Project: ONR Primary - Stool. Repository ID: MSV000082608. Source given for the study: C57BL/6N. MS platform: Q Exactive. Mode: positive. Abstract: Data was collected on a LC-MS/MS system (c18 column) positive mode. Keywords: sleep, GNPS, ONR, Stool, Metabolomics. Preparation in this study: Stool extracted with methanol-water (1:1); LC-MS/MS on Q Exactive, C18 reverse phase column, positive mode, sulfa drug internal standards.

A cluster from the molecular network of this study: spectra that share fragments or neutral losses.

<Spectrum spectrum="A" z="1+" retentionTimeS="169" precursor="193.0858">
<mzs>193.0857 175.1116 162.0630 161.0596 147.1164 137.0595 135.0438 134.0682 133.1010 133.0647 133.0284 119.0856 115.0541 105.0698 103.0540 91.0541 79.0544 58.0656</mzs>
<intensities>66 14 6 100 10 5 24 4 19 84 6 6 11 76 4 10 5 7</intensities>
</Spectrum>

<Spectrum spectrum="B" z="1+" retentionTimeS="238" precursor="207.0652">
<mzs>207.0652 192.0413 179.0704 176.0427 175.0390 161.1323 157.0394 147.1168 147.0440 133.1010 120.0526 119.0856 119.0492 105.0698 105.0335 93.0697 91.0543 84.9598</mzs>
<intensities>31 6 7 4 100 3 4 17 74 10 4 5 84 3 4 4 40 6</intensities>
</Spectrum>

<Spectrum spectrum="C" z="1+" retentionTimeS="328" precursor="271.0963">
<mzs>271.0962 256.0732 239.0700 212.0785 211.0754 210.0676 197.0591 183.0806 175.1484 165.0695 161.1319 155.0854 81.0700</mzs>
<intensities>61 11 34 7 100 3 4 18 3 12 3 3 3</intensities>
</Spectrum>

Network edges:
B - A: 13.9794 (+O -H2)
C - B: 64.0311 (+C5H4)

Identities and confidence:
A: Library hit: Sinapyl alcohol; C11H14O4; [M+H-H2O]+; COc1cc(C=CCO)cc(OC)c1O. Class: Benzenoids / Phenols.
B: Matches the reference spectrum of Sinapic acid. Formula C11H12O5, ion [M+H-H2O]+, structure C(=O)(O)C=Cc1cc(OC)c(O)c(OC)c1. Class: Phenylpropanoids and polyketides / Cinnamic acids and derivatives.
C: The ion is C16H15O4+. Confidence 1.00.
